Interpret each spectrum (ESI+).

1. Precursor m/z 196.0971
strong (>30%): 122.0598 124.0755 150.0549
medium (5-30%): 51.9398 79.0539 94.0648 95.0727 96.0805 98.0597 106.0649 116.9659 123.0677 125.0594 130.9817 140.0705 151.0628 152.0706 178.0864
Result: Composition C10H14NO3+; not identified further. Estimated probability 0.99. Eluted at 2.7 min.
Peaks:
- 79.0539 C6H7+
- 94.0648 C6H8N+
- 96.0805 C6H10N+
- 98.0597 C5H8NO+
- 106.0649 C7H8N+
- 122.0598 C7H8NO+
- 124.0755 C7H10NO+
- 125.0594 C7H9O2+
- 140.0705 C7H10NO2+
- 150.0549 C8H8NO2+
- 151.0628 C8H9NO2+•
- 152.0706 C8H10NO2+
- 178.0864 C10H12NO2+
Candidates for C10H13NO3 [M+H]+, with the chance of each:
- 1-ethoxy-6-methyl-1,3-dihydrofuro[3,4-c]pyridin-7-ol, CCOC1OCc2cnc(C)c(O)c21 (0.10)
- other (0.90)

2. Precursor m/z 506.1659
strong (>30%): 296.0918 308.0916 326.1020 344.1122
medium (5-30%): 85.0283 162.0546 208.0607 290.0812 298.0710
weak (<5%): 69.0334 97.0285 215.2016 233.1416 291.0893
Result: Ion C24H28NO11+, likely [M+H]+ of C24H27NO11; structure open. Estimated probability 0.92. Eluted at 2.5 min.
Peaks:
- 85.0283 C4H5O2+
- 162.0546 C9H8NO2+
- 208.0607 C10H10NO4+
- 296.0918 C17H14NO4+
- 298.0710 C16H12NO5+
- 308.0916 C18H14NO4+
- 326.1020 C18H16NO5+
- 344.1122 C18H18NO6+

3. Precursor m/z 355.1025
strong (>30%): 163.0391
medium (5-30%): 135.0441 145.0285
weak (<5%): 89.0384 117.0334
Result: C16H18O9, seen as [M+H]+. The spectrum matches Chlorogenic Acid, O=C(C=Cc1ccc(O)c(O)c1)OC1CC(O)(C(=O)O)CC(O)C1O (MSI level 2). Ambiguous: Cryptochlorogenic acid (O=C(C=Cc1ccc(O)c(O)c1)OC1C(O)CC(O)(C(=O)O)CC1O) fits too. Compound class: Organic oxygen compounds / Organooxygen compounds. Eluted at 3.2 min.
Peaks:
- 89.0384 C7H5+
- 117.0334 C8H5O+
- 135.0441 C8H7O2+
- 145.0285 C9H5O2+
- 163.0391 C9H7O3+

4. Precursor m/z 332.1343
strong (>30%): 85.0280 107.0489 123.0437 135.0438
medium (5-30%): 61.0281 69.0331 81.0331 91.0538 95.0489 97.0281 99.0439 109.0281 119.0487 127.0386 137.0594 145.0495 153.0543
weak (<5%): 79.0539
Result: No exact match. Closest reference: 3-[4-[(2S,3R,4S,5S,6R)-3,4,5-trihydroxy-6-(hydroxymethyl)oxan-2-yl]oxyphenyl]prop-2-enoic acid, O=C(O)C=Cc1ccc(OC2OC(CO)C(O)C(O)C2O)cc1 ([M+NH4]+ 344.1340), shifted by -12.0000 (-C). Ion C14H22NO8+, neutral C14H18O8. Treat the relationship as a lead only. Eluted at 2.4 min.
Peaks:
- 61.0281 C2H5O2+
- 69.0331 C4H5O+
- 79.0539 C6H7+
- 81.0331 C5H5O+
- 85.0280 C4H5O2+
- 91.0538 C7H7+
- 95.0489 C6H7O+
- 97.0281 C5H5O2+
- 107.0489 C7H7O+
- 109.0281 C6H5O2+
- 119.0487 C8H7O+
- 123.0437 C7H7O2+
- 127.0386 C6H7O3+
- 135.0438 C8H7O2+

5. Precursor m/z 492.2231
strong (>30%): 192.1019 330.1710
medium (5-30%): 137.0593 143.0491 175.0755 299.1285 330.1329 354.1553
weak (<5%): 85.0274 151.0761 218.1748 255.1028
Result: Ion C25H34NO9+, likely [M+H]+ of C25H33NO9; structure open. Likely class: Isoquinolines and derivatives. Estimated probability 1.00. Eluted at 3.0 min.
Peaks:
- 137.0593 C8H9O2+
- 143.0491 C10H7O+
- 175.0755 C11H11O2+
- 192.1019 C11H14NO2+
- 330.1329 C18H20NO5+

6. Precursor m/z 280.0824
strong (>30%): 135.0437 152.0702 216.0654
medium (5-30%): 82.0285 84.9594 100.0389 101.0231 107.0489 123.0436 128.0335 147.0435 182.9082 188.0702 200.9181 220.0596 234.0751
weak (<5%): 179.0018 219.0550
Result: Composition C13H14NO6+; not identified further. Estimated probability 0.97. Eluted at 2.2 min.
Peaks:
- 82.0285 C4H4NO+
- 100.0389 C4H6NO2+
- 101.0231 C4H5O3+
- 107.0489 C7H7O+
- 123.0436 C7H7O2+
- 128.0335 C5H6NO3+
- 135.0437 C8H7O2+
- 147.0435 C9H7O2+
- 152.0702 C8H10NO2+
- 188.0702 C11H10NO2+
- 216.0654 C12H10NO3+
- 220.0596 C11H10NO4+
- 234.0751 C12H12NO4+

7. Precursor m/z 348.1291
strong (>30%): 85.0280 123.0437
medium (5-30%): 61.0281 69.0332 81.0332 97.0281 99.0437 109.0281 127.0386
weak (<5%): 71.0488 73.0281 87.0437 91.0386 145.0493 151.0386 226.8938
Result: Composition C14H22NO9+; not identified further. Likely class: Organooxygen compounds. Estimated probability 1.00. Eluted at 2.4 min.
Peaks:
- 61.0281 C2H5O2+
- 69.0332 C4H5O+
- 81.0332 C5H5O+
- 85.0280 C4H5O2+
- 97.0281 C5H5O2+
- 99.0437 C5H7O2+
- 109.0281 C6H5O2+
- 123.0437 C7H7O2+
- 127.0386 C6H7O3+
- 145.0493 C6H9O4+

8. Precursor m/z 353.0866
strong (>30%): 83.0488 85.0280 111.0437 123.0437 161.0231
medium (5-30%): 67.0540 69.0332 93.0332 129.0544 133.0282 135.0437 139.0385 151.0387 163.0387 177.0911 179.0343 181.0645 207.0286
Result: Ion C16H17O9+, likely [M+H]+ of C16H16O9; structure open. Estimated probability 0.85. Eluted at 3.2 min.
Peaks:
- 67.0540 C5H7+
- 69.0332 C4H5O+
- 83.0488 C5H7O+
- 85.0280 C4H5O2+
- 93.0332 C6H5O+
- 111.0437 C6H7O2+
- 123.0437 C7H7O2+
- 129.0544 C6H9O3+
- 133.0282 C8H5O2+
- 135.0437 C8H7O2+
- 139.0385 C7H7O3+
- 151.0387 C8H7O3+
- 161.0231 C9H5O3+
- 163.0387 C9H7O3+
- 177.0911 C11H13O2+
- 179.0343 C9H7O4+
- 181.0645 C13H9O+
- 207.0286 C10H7O5+
Candidates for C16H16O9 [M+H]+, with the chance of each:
- Chlorogenoquinone (Not validated), O=C(C=CC1=CC(=O)C(=O)C=C1)OC1CC(O)(C(=O)O)CC(O)C1O (0.29)
- other (0.71)

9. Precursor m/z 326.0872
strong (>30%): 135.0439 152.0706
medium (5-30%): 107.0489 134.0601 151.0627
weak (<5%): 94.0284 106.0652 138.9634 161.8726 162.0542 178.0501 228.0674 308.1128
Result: Tentative composition C14H16NO8+. Estimated probability 0.79. Eluted at 2.4 min.
Peaks:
- 107.0489 C7H7O+
- 134.0601 C8H8NO+
- 135.0439 C8H7O2+
- 151.0627 C8H9NO2+•
- 152.0706 C8H10NO2+

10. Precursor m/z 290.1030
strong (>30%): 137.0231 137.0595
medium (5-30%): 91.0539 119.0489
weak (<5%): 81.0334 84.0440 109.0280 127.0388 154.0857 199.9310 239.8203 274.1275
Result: Composition C15H16NO5+; not identified further. Estimated probability 1.00. Eluted at 3.3 min.
Peaks:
- 91.0539 C7H7+
- 119.0489 C8H7O+
- 137.0231 C7H5O3+
- 137.0595 C8H9O2+

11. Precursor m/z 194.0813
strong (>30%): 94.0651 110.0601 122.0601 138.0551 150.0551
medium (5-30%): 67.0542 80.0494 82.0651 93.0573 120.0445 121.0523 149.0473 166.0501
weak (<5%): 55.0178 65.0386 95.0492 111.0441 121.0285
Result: Composition C10H12NO3+; not identified further. Estimated probability 0.99. Eluted at 3.0 min.
Peaks:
- 67.0542 C5H7+
- 80.0494 C5H6N+
- 82.0651 C5H8N+
- 94.0651 C6H8N+
- 110.0601 C6H8NO+
- 120.0445 C7H6NO+
- 121.0285 C7H5O2+
- 122.0601 C7H8NO+
- 138.0551 C7H8NO2+
- 150.0551 C8H8NO2+
- 166.0501 C8H8NO3+

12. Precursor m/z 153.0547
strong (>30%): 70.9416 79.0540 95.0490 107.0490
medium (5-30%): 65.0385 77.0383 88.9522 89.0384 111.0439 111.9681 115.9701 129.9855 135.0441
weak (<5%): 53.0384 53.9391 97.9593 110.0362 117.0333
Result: Ion C8H9O3+, likely [M+H]+ of C8H8O3; structure open. Estimated probability 0.97. Eluted at 3.1 min.
Peaks:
- 65.0385 C5H5+
- 77.0383 C6H5+
- 79.0540 C6H7+
- 89.0384 C7H5+
- 95.0490 C6H7O+
- 107.0490 C7H7O+
- 111.0439 C6H7O2+
- 135.0441 C8H7O2+
Candidates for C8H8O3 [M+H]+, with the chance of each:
- 2',3'-Dihydroxyacetophenone, CC(=O)c1cccc(O)c1O (0.47)
- 2',4'-dihydroxyacetophenone, CC(=O)c1ccc(O)cc1O (0.16)
- 2,6-dihydroxyacetophenone, CC(=O)c1c(O)cccc1O (0.05)
- 3',4'-Dihydroxyacetophenone, CC(=O)c1ccc(O)c(O)c1 (0.04)
- 5-acetyl-6-methylpyran-2-one, CC(=O)c1ccc(=O)oc1C (0.04)
- other (0.24)

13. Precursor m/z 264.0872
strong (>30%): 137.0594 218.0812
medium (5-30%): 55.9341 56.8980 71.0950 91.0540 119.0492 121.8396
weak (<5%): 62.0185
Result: Composition C13H14NO5+; not identified further. Estimated probability 0.92. Eluted at 2.2 min.
Peaks:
- 91.0540 C7H7+
- 119.0492 C8H7O+
- 137.0594 C8H9O2+
- 218.0812 C12H12NO3+

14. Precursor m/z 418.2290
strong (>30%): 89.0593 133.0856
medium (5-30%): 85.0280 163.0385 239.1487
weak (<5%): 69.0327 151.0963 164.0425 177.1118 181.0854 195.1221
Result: Ion C16H36NO11+, likely [M+NH4]+ of C16H32O11; structure open. Estimated probability 0.97. Eluted at 2.6 min.
Peaks:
- 85.0280 C4H5O2+
- 89.0593 C4H9O2+
- 133.0856 C6H13O3+
- 151.0963 C6H15O4+
- 163.0385 C9H7O3+
- 177.1118 C8H17O4+
- 239.1487 C10H23O6+
Candidates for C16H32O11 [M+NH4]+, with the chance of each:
- OCCOCCOCCOCCOCCOC1OC(CO)C(O)C(O)C1O (in silico) (0.20)
- other (0.80)

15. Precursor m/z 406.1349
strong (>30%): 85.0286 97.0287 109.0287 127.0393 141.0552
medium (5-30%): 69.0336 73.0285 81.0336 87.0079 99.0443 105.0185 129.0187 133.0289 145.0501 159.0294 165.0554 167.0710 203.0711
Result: Ion C16H24NO11+, likely [M+NH4]+ of C16H20O11; structure open. Estimated probability 0.96. Eluted at 2.9 min.
Peaks:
- 69.0336 C4H5O+
- 73.0285 C3H5O2+
- 81.0336 C5H5O+
- 85.0286 C4H5O2+
- 87.0079 C3H3O3+
- 97.0287 C5H5O2+
- 99.0443 C5H7O2+
- 105.0185 C3H5O4+
- 109.0287 C6H5O2+
- 127.0393 C6H7O3+
- 129.0187 C5H5O4+
- 133.0289 C8H5O2+
- 141.0552 C7H9O3+
- 145.0501 C6H9O4+
Candidates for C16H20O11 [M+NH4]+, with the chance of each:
- COc1cc(OC2OC(COC(=O)CC(=O)O)C(O)C(O)C2O)ccc1O (in silico) (0.13)
- other (0.87)

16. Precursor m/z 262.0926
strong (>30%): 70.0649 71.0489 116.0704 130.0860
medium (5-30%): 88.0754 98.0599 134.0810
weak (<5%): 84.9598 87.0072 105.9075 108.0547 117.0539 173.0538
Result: Ion C10H16NO7+, likely [M+H]+ of C10H15NO7; structure open. Likely class: Carboxylic acids and derivatives. Estimated probability 0.98. Eluted at 1.8 min.
Peaks:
- 70.0649 C4H8N+
- 71.0489 C4H7O+
- 88.0754 C4H10NO+
- 98.0599 C5H8NO+
- 116.0704 C5H10NO2+
- 130.0860 C6H12NO2+
- 134.0810 C5H12NO3+

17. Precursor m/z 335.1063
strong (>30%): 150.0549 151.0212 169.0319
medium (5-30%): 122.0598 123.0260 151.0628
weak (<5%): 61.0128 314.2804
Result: Tentative composition C16H19N2O4S+. Estimated probability 0.79. Eluted at 2.0 min.
Peaks:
- 122.0598 C7H8NO+
- 123.0260 C7H7S+
- 150.0549 C8H8NO2+
- 151.0212 C8H7OS+
- 151.0628 C8H9NO2+•
- 169.0319 C8H9O2S+

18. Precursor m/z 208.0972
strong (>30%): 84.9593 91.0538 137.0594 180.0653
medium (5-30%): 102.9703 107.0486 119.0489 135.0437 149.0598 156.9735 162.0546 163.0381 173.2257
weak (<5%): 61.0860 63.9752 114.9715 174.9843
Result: Composition C11H14NO3+; not identified further. Estimated probability 1.00. Eluted at 2.7 min.
Peaks:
- 91.0538 C7H7+
- 107.0486 C7H7O+
- 119.0489 C8H7O+
- 135.0437 C8H7O2+
- 137.0594 C8H9O2+
- 149.0598 C9H9O2+
- 162.0546 C9H8NO2+
- 163.0381 C9H7O3+
- 180.0653 C9H10NO3+

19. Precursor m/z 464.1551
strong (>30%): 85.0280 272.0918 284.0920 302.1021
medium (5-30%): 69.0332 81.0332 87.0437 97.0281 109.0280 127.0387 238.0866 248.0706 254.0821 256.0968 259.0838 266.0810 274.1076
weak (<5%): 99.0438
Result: Composition C22H26NO10+; not identified further. Estimated probability 1.00. Eluted at 2.4 min.
Peaks:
- 69.0332 C4H5O+
- 81.0332 C5H5O+
- 85.0280 C4H5O2+
- 87.0437 C4H7O2+
- 97.0281 C5H5O2+
- 99.0438 C5H7O2+
- 109.0280 C6H5O2+
- 127.0387 C6H7O3+
- 248.0706 C16H10NO2+
- 256.0968 C15H14NO3+
- 266.0810 C16H12NO3+
- 272.0918 C15H14NO4+
- 274.1076 C15H16NO4+
- 284.0920 C16H14NO4+
- 302.1021 C16H16NO5+

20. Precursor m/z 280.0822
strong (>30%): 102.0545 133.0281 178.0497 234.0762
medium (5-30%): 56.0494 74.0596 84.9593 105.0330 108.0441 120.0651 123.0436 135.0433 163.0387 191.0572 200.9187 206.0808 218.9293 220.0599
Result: Tentative composition C13H14NO6+. Estimated probability 0.59. Eluted at 2.9 min.
Peaks:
- 56.0494 C3H6N+
- 74.0596 C3H8NO+
- 102.0545 C4H8NO2+
- 105.0330 C7H5O+
- 108.0441 C6H6NO+
- 123.0436 C7H7O2+
- 133.0281 C8H5O2+
- 135.0433 C8H7O2+
- 163.0387 C9H7O3+
- 178.0497 C9H8NO3+
- 191.0572 C10H9NO3+•
- 206.0808 C11H12NO3+
- 220.0599 C11H10NO4+
- 234.0762 C12H12NO4+

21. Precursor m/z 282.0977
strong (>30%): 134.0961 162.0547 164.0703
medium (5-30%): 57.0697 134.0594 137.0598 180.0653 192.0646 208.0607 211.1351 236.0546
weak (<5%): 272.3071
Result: Ion C13H16NO6+, likely [M+H]+ of C13H15NO6; structure open. Estimated probability 0.82. Eluted at 2.6 min.
Peaks:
- 57.0697 C4H9+
- 134.0594 C8H8NO+
- 134.0961 C9H12N+
- 137.0598 C8H9O2+
- 162.0547 C9H8NO2+
- 164.0703 C9H10NO2+
- 180.0653 C9H10NO3+
- 192.0646 C10H10NO3+
- 208.0607 C10H10NO4+
- 236.0546 C11H10NO5+
Candidates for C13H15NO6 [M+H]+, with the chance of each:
- CCOC(=O)C1(O)C(O)=Nc2cc(OC)cc(OC)c21 (0.42)
- other (0.58)

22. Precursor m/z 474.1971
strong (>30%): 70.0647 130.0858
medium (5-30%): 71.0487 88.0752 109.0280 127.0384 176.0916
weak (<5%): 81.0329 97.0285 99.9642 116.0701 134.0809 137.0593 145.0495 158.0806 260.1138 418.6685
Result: Tentative composition C21H32NO11+. Estimated probability 0.73. Eluted at 3.3 min.
Peaks:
- 70.0647 C4H8N+
- 71.0487 C4H7O+
- 88.0752 C4H10NO+
- 109.0280 C6H5O2+
- 116.0701 C5H10NO2+
- 127.0384 C6H7O3+
- 130.0858 C6H12NO2+
- 176.0916 C7H14NO4+

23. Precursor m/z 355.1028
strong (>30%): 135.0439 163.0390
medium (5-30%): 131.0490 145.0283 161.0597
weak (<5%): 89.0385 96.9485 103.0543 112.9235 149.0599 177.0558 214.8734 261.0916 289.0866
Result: Chlorogenic Acid, O=C(C=Cc1ccc(O)c(O)c1)OC1CC(O)(C(=O)O)CC(O)C1O or a close isomer (C16H18O9, [M+H]+). Likely class: Cinnamic acids and derivatives. Estimated probability 0.90. Eluted at 2.7 min.
Peaks:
- 89.0385 C7H5+
- 131.0490 C9H7O+
- 135.0439 C8H7O2+
- 145.0283 C9H5O2+
- 161.0597 C10H9O2+
- 163.0390 C9H7O3+
Candidates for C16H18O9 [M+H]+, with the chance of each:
- Chlorogenic Acid, O=C(C=Cc1ccc(O)c(O)c1)OC1CC(O)(C(=O)O)CC(O)C1O (0.44)
- Cryptochlorogenic acid, O=C(C=Cc1ccc(O)c(O)c1)OC1C(O)CC(O)(C(=O)O)CC1O (0.04)
- other (0.52)

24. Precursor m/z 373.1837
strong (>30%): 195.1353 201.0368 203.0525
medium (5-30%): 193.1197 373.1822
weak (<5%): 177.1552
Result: Ion C16H30NaO8+, likely [M+Na]+ of C16H30O8; structure open. Estimated probability 1.00. Eluted at 3.2 min.
Peaks:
- 193.1197 C10H18NaO2+
- 195.1353 C10H20NaO2+
- 201.0368 C6H10NaO6+
- 203.0525 C6H12NaO6+
- 373.1822 precursor

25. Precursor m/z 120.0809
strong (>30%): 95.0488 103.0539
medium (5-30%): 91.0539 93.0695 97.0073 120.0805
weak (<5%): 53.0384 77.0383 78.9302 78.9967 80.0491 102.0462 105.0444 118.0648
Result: Composition C8H10N+; not identified further. Estimated probability 1.00. Eluted at 2.0 min.
Peaks:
- 91.0539 C7H7+
- 93.0695 C7H9+
- 103.0539 C8H7+
- 120.0805 precursor

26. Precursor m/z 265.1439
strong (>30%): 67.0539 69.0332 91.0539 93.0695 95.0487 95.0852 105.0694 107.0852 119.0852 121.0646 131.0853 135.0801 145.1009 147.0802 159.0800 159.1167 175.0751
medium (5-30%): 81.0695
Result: Composition C15H21O4+; not identified further. Estimated probability 1.00. Eluted at 3.1 min.
Peaks:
- 67.0539 C5H7+
- 69.0332 C4H5O+
- 81.0695 C6H9+
- 91.0539 C7H7+
- 93.0695 C7H9+
- 95.0487 C6H7O+
- 95.0852 C7H11+
- 105.0694 C8H9+
- 107.0852 C8H11+
- 119.0852 C9H11+
- 121.0646 C8H9O+
- 131.0853 C10H11+
- 135.0801 C9H11O+
- 145.1009 C11H13+
- 147.0802 C10H11O+
- 159.0800 C11H11O+
- 159.1167 C12H15+
- 175.0751 C11H11O2+

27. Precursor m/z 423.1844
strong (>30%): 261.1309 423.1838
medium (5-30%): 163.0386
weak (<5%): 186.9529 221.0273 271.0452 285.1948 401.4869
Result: Ion C16H32NaO11+, likely [M+Na]+ of C16H32O11; structure open. Likely class: Organooxygen compounds. This ion alone may not settle the call. Estimated probability 0.92. Eluted at 2.6 min.
Peaks:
- 163.0386 C9H7O3+
- 261.1309 C10H22NaO6+
- 423.1838 precursor

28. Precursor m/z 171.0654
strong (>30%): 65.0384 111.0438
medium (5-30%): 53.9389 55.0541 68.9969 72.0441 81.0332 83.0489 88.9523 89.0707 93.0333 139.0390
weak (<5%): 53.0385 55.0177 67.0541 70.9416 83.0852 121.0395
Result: Ion C8H11O4+, likely [M+H]+ of C8H10O4; structure open. Estimated probability 0.99. Eluted at 2.1 min.
Peaks:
- 55.0177 C3H3O+
- 55.0541 C4H7+
- 65.0384 C5H5+
- 68.9969 C3HO2+
- 81.0332 C5H5O+
- 83.0489 C5H7O+
- 93.0333 C6H5O+
- 111.0438 C6H7O2+
- 139.0390 C7H7O3+

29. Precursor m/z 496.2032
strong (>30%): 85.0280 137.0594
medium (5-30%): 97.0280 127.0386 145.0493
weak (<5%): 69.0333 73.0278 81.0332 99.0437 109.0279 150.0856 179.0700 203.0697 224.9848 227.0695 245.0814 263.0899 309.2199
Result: Ion C20H34NO13+, likely [M+NH4]+ of C20H30O13; structure open. Likely class: Organooxygen compounds. Estimated probability 0.97. Eluted at 2.2 min.
Peaks:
- 69.0333 C4H5O+
- 85.0280 C4H5O2+
- 97.0280 C5H5O2+
- 109.0279 C6H5O2+
- 127.0386 C6H7O3+
- 137.0594 C8H9O2+
- 145.0493 C6H9O4+
- 203.0697 C12H11O3+

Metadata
Sample origin: Piper nigrum
Method: Orbitrap ID-X, LC-MS/MS
Title: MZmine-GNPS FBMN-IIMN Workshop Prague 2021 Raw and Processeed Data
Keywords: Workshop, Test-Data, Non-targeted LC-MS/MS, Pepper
